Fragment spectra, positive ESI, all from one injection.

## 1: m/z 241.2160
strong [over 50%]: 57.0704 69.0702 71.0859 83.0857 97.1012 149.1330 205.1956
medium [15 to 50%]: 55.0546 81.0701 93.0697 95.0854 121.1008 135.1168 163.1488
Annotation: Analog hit: 16-hydroxypalmitic acid | O=C(O)CCCCCCCCCCCCCCCO | [M+H-H2O]+ | delta -14.0157 | -CH2. That gives C15H29O2+. It comes off at 416 s.

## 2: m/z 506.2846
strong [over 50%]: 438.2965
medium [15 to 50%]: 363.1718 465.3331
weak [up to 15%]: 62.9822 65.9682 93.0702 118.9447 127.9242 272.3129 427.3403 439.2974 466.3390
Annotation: No annotation. It comes off at 472 s.

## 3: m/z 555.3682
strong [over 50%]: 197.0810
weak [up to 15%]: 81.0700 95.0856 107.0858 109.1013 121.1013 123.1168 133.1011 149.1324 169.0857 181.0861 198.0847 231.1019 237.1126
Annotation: Fragments: 197.0810 C10H13O4+, 95.0856 C7H11+. Ion formula C34H51O6+; adduct and structure open. It comes off at 515 s.

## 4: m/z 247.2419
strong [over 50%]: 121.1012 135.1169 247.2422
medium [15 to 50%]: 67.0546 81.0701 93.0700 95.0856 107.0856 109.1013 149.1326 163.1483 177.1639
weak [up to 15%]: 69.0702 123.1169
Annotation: Ion formula C18H31+; adduct and structure open. It comes off at 416 s.

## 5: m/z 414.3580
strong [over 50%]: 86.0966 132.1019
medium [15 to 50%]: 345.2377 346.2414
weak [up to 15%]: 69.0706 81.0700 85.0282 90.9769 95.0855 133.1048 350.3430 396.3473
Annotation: Ion formula C24H48NO4+; adduct and structure open. Class: Carboxylic acids and derivatives. It comes off at 423 s.

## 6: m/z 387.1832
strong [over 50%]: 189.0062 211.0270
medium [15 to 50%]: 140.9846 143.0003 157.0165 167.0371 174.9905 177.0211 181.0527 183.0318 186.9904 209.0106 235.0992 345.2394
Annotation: No annotation. It comes off at 485 s.

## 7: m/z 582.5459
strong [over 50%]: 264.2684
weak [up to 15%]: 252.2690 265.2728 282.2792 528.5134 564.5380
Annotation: Peaks explained: 282.2792 C18H36NO+, 264.2684 C18H34N+, 252.2690 C17H34N+. Lipid Cer 36:1;O3 (C36H71NO4, [M+H]+); chains and positions are not fixed. It comes off at 567 s.

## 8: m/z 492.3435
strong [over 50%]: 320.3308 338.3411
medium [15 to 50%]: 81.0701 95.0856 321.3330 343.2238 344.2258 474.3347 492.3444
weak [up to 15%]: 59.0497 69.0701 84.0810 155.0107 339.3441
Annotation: Lipid LPE O-20:2 (C25H50NO6P, [M+H]+); chains and positions are not fixed. It comes off at 427 s.

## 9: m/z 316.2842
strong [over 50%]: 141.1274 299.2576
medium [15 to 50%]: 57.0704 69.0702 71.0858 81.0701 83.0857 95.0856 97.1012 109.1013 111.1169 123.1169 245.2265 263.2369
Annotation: Peaks explained: 299.2576 C18H35O3+, 141.1274 C9H17O+, 97.1012 C7H13+, 81.0701 C6H9+, 71.0858 C5H11+, 57.0704 C4H9+. Likely formula C18H34O3 ([M+NH4]+, ion C18H38NO3+). Class: Fatty Acyls. It comes off at 428 s.
Structure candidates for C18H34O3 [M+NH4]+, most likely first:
- 10-Oxooctadecanoic acid, CCCCCCCCC(=O)CCCCCCCCC(=O)O 0.30
- FA 18:1+1O, CCCCCCCCC1OC1CCCCCCCC(=O)O 0.11
- not listed 0.59

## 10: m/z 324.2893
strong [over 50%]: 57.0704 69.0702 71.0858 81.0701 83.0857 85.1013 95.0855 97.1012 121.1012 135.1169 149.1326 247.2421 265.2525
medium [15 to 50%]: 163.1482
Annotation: Assigned ions: 247.2421 C18H31+, 71.0858 C5H11+, 57.0704 C4H9+. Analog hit: FA 18:1 amide | [M+H]+ | delta +42.0106 | +C2H2O. Formula C20H37NO2, [M+H]+. Reads as an acetyl group added. The formula is firmer than the structure. It comes off at 414 s.

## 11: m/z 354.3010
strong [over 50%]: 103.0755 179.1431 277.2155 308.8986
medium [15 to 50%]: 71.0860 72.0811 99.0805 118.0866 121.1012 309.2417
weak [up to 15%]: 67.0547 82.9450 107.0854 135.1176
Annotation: Ion formula C21H40NO3+; adduct and structure open. It comes off at 447 s.

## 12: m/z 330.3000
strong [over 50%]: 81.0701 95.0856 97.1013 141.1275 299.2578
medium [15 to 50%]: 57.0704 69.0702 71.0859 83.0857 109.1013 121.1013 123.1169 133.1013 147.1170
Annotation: Likely formula C19H36O3 ([M+NH4]+, ion C19H40NO3+). It comes off at 487 s.

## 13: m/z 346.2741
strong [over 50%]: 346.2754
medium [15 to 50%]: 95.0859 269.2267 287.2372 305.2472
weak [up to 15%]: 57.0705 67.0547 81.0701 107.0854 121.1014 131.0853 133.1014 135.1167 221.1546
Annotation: Ion formula C22H36NO2+; adduct and structure open. It comes off at 469 s.

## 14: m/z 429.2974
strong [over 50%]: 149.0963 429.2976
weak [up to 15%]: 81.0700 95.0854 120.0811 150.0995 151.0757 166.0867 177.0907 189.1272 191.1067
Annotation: Ion formula C25H42NaO4+; adduct and structure open. This ion alone may not settle the call. It comes off at 402 s.

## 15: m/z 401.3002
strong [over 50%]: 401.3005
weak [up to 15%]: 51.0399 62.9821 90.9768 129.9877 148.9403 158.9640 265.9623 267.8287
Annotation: Not annotated. It comes off at 554 s.

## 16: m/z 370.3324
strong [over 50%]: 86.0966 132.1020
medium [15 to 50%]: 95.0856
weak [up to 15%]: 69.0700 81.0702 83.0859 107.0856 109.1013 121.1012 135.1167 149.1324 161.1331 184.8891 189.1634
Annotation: Main product ions: 132.1020 C6H14NO2+, 95.0856 C7H11+, 86.0966 C5H12N+. Likely formula C22H43NO3 ([M+H]+, ion C22H44NO3+). Class: Carboxylic acids and derivatives. It comes off at 489 s.
Structure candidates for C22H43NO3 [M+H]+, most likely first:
- Leu-C16:0, CCCCCCCCCCCCCCCC(=O)NC(CC(C)C)C(=O)O 0.30
- N-Palmitoyl isoleucine, CCCCCCCCCCCCCCCC(=O)NC(C(=O)O)C(C)CC 0.09
- not listed 0.61

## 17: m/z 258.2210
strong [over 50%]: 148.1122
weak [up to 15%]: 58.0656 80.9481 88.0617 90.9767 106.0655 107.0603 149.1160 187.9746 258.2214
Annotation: Likely formula C18H27N ([M+H]+, ion C18H28N+). It comes off at 501 s.

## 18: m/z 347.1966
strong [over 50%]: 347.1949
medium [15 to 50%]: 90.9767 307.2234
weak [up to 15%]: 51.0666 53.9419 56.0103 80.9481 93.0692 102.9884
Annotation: Unknown. It comes off at 445 s.

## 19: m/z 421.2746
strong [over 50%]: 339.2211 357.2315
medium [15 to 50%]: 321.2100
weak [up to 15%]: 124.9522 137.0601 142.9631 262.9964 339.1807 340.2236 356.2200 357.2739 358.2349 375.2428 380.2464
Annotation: Unknown. It comes off at 425 s.

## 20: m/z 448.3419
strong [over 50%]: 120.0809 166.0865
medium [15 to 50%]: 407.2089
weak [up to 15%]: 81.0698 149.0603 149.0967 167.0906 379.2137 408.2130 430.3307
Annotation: Ion formula C27H46NO4+; adduct and structure open. Class: Carboxylic acids and derivatives. It comes off at 422 s.

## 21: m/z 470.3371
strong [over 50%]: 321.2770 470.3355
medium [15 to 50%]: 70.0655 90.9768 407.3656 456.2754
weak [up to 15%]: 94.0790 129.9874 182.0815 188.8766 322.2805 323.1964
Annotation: No confident match or formula. It comes off at 451 s.

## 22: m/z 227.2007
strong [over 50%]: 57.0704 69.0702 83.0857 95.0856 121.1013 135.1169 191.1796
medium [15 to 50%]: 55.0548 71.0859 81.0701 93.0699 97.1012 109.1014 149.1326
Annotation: Ion formula C14H27O2+; adduct and structure open. It comes off at 416 s.

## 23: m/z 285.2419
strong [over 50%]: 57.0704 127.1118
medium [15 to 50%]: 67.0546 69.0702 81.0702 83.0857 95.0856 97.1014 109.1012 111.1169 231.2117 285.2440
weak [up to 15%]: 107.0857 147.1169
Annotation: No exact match. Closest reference: 12-Hydroxy lauric acid, O=C(O)CCCCCCCCCCCO ([M+H]+ 217.1798), shifted by +68.0626 (+C5H8). Likely C17H32O3, observed as [M+H]+. The link is tentative. It comes off at 406 s.

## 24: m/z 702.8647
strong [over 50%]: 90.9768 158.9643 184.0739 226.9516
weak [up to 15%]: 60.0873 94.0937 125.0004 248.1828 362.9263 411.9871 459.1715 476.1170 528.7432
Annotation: Not annotated. It comes off at 545 s.

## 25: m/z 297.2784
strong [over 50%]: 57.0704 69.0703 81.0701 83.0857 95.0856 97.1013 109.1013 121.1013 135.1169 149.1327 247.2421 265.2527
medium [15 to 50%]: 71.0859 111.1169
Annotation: Ion formula C19H37O2+; adduct and structure open. Class: Fatty Acyls. It comes off at 476 s.

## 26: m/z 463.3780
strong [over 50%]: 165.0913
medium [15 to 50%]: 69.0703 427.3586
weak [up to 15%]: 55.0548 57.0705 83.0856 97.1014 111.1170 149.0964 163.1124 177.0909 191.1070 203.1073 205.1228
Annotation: Fragment formulas: 165.0913 C10H13O2+, 69.0703 C5H9+. Ion formula C29H51O4+; adduct and structure open. Class: Prenol lipids. It comes off at 483 s.

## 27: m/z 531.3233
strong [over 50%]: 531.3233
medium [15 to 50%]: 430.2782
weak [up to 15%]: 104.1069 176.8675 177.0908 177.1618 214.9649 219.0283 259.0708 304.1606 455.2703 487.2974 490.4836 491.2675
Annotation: Unassigned. It comes off at 401 s.

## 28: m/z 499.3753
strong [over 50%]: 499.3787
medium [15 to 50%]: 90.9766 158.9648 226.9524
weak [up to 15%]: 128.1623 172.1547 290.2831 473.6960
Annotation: Unassigned. It comes off at 437 s.
